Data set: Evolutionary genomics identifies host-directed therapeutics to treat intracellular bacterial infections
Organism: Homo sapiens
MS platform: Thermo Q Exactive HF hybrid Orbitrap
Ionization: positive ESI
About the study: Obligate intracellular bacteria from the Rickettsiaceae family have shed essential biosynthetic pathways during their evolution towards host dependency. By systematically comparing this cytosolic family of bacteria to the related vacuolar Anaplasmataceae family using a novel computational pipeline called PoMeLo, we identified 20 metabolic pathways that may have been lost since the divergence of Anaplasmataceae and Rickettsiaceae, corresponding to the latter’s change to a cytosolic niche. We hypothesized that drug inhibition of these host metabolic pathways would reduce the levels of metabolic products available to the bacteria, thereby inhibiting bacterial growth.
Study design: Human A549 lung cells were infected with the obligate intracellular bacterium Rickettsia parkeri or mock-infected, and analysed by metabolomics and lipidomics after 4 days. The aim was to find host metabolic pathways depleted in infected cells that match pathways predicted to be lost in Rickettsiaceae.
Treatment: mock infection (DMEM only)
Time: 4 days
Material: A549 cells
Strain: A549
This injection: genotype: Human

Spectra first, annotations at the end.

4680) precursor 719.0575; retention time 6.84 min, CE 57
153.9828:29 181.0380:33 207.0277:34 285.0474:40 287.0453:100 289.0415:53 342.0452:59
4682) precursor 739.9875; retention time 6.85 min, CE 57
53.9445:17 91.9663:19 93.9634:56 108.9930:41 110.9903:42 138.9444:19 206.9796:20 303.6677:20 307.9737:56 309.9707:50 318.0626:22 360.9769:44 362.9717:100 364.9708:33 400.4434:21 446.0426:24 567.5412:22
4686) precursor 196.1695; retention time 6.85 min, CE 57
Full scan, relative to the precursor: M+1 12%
55.0179:1[C3H3O+] 55.0545:4[C4H7+] 56.0496:1[C3H6N+] 67.0543:5[C5H7+] 69.0700:2[C5H9+] 70.0651:1[C4H8N+] 79.0543:2[C6H7+] 81.0699:4[C6H9+] 83.0854:1[C6H11+] 84.0445:3[C4H6NO+] 84.0807:1[C5H10N+] 91.0539:1[C7H7+] 93.0699:1[C7H9+] 95.0855:4[C7H11+] 119.0854:1[C9H11+] 149.1325:1[C11H17+] 161.1329:1[C12H17+] 196.1696:100[C12H22NO+ precursor]
4689) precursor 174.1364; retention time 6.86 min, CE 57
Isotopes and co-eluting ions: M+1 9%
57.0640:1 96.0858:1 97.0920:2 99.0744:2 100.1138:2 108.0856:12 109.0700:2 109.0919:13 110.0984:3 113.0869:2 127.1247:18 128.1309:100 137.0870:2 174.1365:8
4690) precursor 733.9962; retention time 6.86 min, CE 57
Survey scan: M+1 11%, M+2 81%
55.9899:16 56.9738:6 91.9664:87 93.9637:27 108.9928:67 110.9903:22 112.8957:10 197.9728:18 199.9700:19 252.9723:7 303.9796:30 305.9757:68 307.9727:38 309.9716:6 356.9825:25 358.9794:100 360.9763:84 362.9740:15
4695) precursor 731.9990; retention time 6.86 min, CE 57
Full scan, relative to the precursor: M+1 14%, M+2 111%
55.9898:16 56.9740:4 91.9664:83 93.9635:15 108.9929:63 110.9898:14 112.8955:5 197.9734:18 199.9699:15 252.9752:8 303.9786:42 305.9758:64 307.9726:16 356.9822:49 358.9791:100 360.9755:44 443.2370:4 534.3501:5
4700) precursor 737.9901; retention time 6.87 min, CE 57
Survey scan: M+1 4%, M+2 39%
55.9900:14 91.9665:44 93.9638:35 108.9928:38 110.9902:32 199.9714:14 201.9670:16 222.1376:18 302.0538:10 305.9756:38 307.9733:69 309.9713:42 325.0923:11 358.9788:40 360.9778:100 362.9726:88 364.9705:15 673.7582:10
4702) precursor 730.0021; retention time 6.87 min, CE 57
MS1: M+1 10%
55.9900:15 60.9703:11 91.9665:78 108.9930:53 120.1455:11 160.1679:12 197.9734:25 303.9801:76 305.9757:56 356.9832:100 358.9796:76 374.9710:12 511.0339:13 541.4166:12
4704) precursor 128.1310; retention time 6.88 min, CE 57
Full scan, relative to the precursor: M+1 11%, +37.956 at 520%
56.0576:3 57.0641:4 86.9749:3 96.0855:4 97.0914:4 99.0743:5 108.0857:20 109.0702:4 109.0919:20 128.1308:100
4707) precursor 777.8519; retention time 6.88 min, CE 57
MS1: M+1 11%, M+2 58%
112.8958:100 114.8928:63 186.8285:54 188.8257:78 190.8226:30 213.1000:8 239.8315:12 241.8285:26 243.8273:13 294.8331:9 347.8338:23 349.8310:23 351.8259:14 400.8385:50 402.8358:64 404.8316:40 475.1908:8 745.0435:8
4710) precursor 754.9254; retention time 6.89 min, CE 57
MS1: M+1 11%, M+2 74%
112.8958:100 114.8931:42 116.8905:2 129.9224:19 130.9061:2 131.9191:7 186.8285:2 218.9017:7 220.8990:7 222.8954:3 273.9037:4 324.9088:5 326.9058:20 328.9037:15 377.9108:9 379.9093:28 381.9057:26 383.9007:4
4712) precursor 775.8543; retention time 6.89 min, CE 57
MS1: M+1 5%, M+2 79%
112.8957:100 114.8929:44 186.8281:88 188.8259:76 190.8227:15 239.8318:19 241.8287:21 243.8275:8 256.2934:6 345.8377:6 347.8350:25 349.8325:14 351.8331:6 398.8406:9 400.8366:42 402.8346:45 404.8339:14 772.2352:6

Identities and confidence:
4680 (719.0575): No confident match or formula.
4682 (739.9875): Unknown.
4686 (196.1695): C12H22NO+; most likely C12H21NO as [M+H]+. No structure assigned.
Chance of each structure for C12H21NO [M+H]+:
5-[(E)-oct-1-enyl]pyrrolidin-2-one, CCCCCCC=CC1CCC(=O)N1 0.16
other 0.84
4689 (174.1364): Unassigned.
4690 (733.9962): Not annotated.
4695 (731.9990): Not annotated.
4700 (737.9901): Not annotated.
4702 (730.0021): No annotation.
4704 (128.1310): Not annotated.
4707 (777.8519): Unassigned.
4710 (754.9254): No confident match or formula.
4712 (775.8543): Not annotated.
